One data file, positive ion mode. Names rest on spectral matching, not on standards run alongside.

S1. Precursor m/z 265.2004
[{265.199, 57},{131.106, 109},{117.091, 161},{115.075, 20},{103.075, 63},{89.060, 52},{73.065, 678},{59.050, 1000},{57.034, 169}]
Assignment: Ion formula C13H29O5+; adduct and structure open. Class: Organooxygen compounds. Estimated probability 1.00. Eluted at 3.4 min.
Fragment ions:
  57.034 C3H5O+
  59.050 C3H7O+
  73.065 C4H9O+
  89.060 C4H9O2+
  103.075 C5H11O2+
  117.091 C6H13O2+
  131.106 C7H15O2+
  265.199 precursor

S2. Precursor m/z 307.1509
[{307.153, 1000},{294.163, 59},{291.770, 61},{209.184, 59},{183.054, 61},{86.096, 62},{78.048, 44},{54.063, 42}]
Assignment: Unknown. Eluted at 3.1 min.

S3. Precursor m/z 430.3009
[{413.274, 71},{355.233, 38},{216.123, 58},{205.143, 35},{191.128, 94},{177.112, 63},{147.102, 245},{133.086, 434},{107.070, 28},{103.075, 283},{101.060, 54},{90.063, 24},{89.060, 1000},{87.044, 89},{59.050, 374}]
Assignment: Likely formula C19H40O9 ([M+NH4]+, ion C19H44NO9+). Class: Organooxygen compounds. Estimated probability 0.96. Eluted at 3.1 min.
Fragment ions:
  59.050 C3H7O+
  87.044 C4H7O2+
  89.060 C4H9O2+
  101.060 C5H9O2+
  103.075 C5H11O2+
  133.086 C6H13O3+
  147.102 C7H15O3+
  177.112 C8H17O4+
  191.128 C9H19O4+
  216.123 C10H18NO4+
  413.274 C19H41O9+

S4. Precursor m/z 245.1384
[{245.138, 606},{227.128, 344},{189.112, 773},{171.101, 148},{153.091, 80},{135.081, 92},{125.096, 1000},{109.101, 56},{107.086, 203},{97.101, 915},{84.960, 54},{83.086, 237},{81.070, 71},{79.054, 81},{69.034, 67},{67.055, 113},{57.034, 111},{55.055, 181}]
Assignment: Ion formula C12H21O5+; adduct and structure open. Estimated probability 1.00. Eluted at 3.1 min.
Fragment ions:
  55.055 C4H7+
  57.034 C3H5O+
  67.055 C5H7+
  69.034 C4H5O+
  79.054 C6H7+
  81.070 C6H9+
  83.086 C6H11+
  97.101 C7H13+
  107.086 C8H11+
  109.101 C8H13+
  125.096 C8H13O+
  135.081 C9H11O+
  153.091 C9H13O2+
  171.101 C9H15O3+
  189.112 C9H17O4+
  227.128 C12H19O4+
  245.138 precursor

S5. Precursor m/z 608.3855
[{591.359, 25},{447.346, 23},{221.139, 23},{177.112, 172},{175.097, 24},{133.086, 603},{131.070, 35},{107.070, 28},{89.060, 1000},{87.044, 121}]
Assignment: C26H54O14, [M+NH4]+: HO-PEG13-OH or an isomer (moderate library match). OCCOCCOCCOCCOCCOCCOCCOCCOCCOCCOCCOCCOCCO. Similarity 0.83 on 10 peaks. Eluted at 3.0 min.
Fragment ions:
  87.044 C4H7O2+
  89.060 C4H9O2+
  133.086 C6H13O3+
  177.112 C8H17O4+
  221.139 C10H21O5+

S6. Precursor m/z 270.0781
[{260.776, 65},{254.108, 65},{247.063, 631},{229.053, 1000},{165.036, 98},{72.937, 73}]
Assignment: Unassigned. Eluted at 3.3 min.

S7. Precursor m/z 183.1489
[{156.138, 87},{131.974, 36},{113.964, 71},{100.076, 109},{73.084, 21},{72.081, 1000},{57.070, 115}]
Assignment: Likely formula C10H18N2O ([M+H]+, ion C10H19N2O+). Estimated probability 0.96. Eluted at 3.2 min.
Fragment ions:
  57.070 C4H9+
  72.081 C4H10N+
  100.076 C5H10NO+
  156.138 C9H18NO+

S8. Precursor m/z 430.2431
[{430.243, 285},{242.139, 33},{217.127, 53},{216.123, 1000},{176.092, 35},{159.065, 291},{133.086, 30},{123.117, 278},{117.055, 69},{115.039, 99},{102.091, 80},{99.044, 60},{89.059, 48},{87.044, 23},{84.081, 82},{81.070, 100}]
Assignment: Ion formula C21H36NO8+; adduct and structure open. Class: Carboxylic acids and derivatives. Estimated probability 0.99. Eluted at 3.1 min.
Fragment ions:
  81.070 C6H9+
  84.081 C5H10N+
  89.059 C4H9O2+
  99.044 C5H7O2+
  102.091 C5H12NO+
  115.039 C5H7O3+
  117.055 C5H9O3+
  123.117 C9H15+
  159.065 C7H11O4+
  216.123 C10H18NO4+
  430.243 precursor

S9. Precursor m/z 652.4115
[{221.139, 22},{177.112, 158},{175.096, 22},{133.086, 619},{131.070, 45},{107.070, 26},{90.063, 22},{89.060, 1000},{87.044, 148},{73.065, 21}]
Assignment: Formula C28H58O15, ion [M+NH4]+. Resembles HO-PEG14-OH (C(COCCOCCOCCOCCOCCOCCOCCO)OCCOCCOCCOCCOCCOCCO) but not peak for peak; possibly an isomer. Eluted at 3.1 min.
Fragment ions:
  73.065 C4H9O+
  87.044 C4H7O2+
  89.060 C4H9O2+
  131.070 C6H11O3+
  133.086 C6H13O3+
  175.096 C8H15O4+
  177.112 C8H17O4+
  221.139 C10H21O5+

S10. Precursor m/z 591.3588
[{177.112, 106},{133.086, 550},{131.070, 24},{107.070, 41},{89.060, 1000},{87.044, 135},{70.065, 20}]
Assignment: C26H54O14, [M+H]+: HO-PEG13-OH or an isomer (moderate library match). O(CCOCCO)CCOCCOCCOCCOCCOCCOCCOCCOCCOCCOCCO. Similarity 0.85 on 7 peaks. Eluted at 3.0 min.
Fragment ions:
  87.044 C4H7O2+
  89.060 C4H9O2+
  131.070 C6H11O3+
  133.086 C6H13O3+
  177.112 C8H17O4+

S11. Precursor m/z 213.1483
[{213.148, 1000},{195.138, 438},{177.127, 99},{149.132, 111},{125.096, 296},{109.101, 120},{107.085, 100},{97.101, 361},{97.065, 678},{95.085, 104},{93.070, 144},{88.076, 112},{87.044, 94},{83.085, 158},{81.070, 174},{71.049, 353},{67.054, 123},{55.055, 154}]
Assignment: Ion formula C12H21O3+; adduct and structure open. Estimated probability 1.00. Eluted at 3.4 min.
Fragment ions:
  55.055 C4H7+
  67.054 C5H7+
  71.049 C4H7O+
  81.070 C6H9+
  83.085 C6H11+
  87.044 C4H7O2+
  93.070 C7H9+
  95.085 C7H11+
  97.065 C6H9O+
  97.101 C7H13+
  107.085 C8H11+
  109.101 C8H13+
  125.096 C8H13O+
  149.132 C11H17+
  177.127 C12H17O+
  195.138 C12H19O2+
  213.148 precursor

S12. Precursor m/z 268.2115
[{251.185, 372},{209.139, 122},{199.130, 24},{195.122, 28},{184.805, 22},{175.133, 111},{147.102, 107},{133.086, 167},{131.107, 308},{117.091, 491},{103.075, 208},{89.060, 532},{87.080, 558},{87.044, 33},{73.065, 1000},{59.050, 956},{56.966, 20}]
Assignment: Likely formula C12H26O5 ([M+NH4]+, ion C12H30NO5+). Class: Organooxygen compounds. Estimated probability 0.99. Eluted at 3.0 min.
Candidates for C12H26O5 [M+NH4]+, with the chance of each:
  1-[2-[2-[2-(2-methoxyethoxy)ethoxy]ethoxy]ethoxy]propane, CCCOCCOCCOCCOCCOC (0.30)
  other (0.70)
Fragment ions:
  59.050 C3H7O+
  73.065 C4H9O+
  87.080 C5H11O+
  89.060 C4H9O2+
  103.075 C5H11O2+
  117.091 C6H13O2+
  131.107 C7H15O2+
  133.086 C6H13O3+
  147.102 C7H15O3+
  175.133 C9H19O3+
  209.139 C9H21O5+
  251.185 C12H27O5+

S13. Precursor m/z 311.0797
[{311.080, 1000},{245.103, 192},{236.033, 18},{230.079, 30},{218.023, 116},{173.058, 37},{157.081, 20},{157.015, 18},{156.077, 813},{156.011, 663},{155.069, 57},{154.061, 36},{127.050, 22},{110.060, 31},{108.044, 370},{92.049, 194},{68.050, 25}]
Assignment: [M+H]+ of Sulfadimethoxine (C12H14N4O4S); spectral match. COc1cc(NS(=O)(=O)c2ccc(N)cc2)nc(OC)n1 Alternative with the same formula: Sulfadoxine (COc1ncnc(NS(=O)(=O)c2ccc(N)cc2)c1OC). (Benzenoids > Benzene and substituted derivatives). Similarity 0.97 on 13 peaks. Eluted at 3.6 min.
Fragment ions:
  92.049 C6H6N+
  108.044 C6H6NO+
  110.060 C6H8NO+
  127.050 C5H7N2O2+
  154.061 C6H8N3O2+
  156.011 C6H6NO2S+
  156.077 C6H10N3O2+
  218.023 C6H8N3O4S+
  245.103 C12H13N4O2+
  311.080 precursor

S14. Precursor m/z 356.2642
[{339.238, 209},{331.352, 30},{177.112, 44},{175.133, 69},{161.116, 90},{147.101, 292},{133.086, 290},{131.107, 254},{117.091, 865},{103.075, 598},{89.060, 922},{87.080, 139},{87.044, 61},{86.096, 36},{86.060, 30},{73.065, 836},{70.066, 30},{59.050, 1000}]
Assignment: Likely formula C16H34O7 ([M+NH4]+, ion C16H38NO7+). Class: Organooxygen compounds. Estimated probability 0.99. Eluted at 3.3 min.
Fragment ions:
  59.050 C3H7O+
  73.065 C4H9O+
  87.044 C4H7O2+
  87.080 C5H11O+
  89.060 C4H9O2+
  103.075 C5H11O2+
  117.091 C6H13O2+
  131.107 C7H15O2+
  133.086 C6H13O3+
  147.101 C7H15O3+
  175.133 C9H19O3+
  177.112 C8H17O4+
  339.238 C16H35O7+

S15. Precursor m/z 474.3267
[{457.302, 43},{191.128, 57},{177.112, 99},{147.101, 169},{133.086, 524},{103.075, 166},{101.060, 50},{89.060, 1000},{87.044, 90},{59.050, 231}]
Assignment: Likely formula C21H44O10 ([M+NH4]+, ion C21H48NO10+). Class: Organooxygen compounds. Estimated probability 0.99. Eluted at 3.3 min.
Candidates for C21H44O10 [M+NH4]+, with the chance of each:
  CCOCCOCCOCCOCCOCCOCCOCCOCCOCCOC (0.12)
  other (0.88)
Fragment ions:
  59.050 C3H7O+
  87.044 C4H7O2+
  89.060 C4H9O2+
  101.060 C5H9O2+
  103.075 C5H11O2+
  133.086 C6H13O3+
  147.101 C7H15O3+
  177.112 C8H17O4+
  191.128 C9H19O4+
  457.302 C21H45O10+

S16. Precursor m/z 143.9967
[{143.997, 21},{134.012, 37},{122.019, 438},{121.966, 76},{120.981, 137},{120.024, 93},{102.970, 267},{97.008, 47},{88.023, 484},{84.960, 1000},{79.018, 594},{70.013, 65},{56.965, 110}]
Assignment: No confident match or formula. Eluted at 3.3 min.

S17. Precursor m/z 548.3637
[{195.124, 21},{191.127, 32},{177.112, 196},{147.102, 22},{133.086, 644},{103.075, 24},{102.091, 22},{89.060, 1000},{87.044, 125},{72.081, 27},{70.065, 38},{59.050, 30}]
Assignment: Likely formula C24H50O12 ([M+NH4]+, ion C24H54NO12+). Class: Organooxygen compounds. Estimated probability 0.92. Eluted at 3.2 min.
Candidates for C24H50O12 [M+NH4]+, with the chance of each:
  CCOCCOCCOCCOCCOCCOCCOCCOCCOCCOCCOCCO (in silico) (0.13)
  other (0.87)
Fragment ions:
  87.044 C4H7O2+
  89.060 C4H9O2+
  133.086 C6H13O3+
  177.112 C8H17O4+

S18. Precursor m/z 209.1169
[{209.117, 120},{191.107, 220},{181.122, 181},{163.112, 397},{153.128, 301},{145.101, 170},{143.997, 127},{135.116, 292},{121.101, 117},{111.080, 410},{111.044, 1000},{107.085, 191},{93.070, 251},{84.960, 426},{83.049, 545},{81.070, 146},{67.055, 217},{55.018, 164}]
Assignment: Ion formula C12H17O3+; adduct and structure open. Possibly formed in the source. Estimated probability 1.00. Eluted at 3.5 min.
Fragment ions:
  55.018 C3H3O+
  67.055 C5H7+
  81.070 C6H9+
  83.049 C5H7O+
  93.070 C7H9+
  107.085 C8H11+
  111.044 C6H7O2+
  111.080 C7H11O+
  121.101 C9H13+
  135.116 C10H15+
  145.101 C11H13+
  153.128 C10H17O+
  163.112 C11H15O+
  181.122 C11H17O2+
  191.107 C12H15O2+
  209.117 precursor

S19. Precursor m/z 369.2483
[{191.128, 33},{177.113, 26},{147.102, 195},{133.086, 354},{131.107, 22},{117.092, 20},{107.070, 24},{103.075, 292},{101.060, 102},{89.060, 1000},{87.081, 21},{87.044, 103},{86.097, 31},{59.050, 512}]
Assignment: Likely formula C17H36O8 ([M+H]+, ion C17H37O8+). Class: Organooxygen compounds. Estimated probability 0.98. Eluted at 3.0 min.
Fragment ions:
  59.050 C3H7O+
  87.044 C4H7O2+
  89.060 C4H9O2+
  101.060 C5H9O2+
  103.075 C5H11O2+
  133.086 C6H13O3+
  147.102 C7H15O3+

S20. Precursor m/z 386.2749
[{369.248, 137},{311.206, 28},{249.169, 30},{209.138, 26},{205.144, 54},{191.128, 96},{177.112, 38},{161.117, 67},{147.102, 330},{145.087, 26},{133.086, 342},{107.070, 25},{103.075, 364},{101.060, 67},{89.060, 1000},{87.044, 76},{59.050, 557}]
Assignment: Likely formula C17H36O8 ([M+NH4]+, ion C17H40NO8+). Class: Organooxygen compounds. Estimated probability 0.99. Eluted at 3.0 min.
Fragment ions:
  59.050 C3H7O+
  87.044 C4H7O2+
  89.060 C4H9O2+
  101.060 C5H9O2+
  103.075 C5H11O2+
  133.086 C6H13O3+
  147.102 C7H15O3+
  161.117 C8H17O3+
  191.128 C9H19O4+
  205.144 C10H21O4+
  369.248 C17H37O8+

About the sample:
Species: Homo sapiens
Mass spectrometer: Q Exactive
Material: saliva
Extract: 80% methanol
Time: 19:00 h
Project: SEED - Saliva Dataset
MassIVE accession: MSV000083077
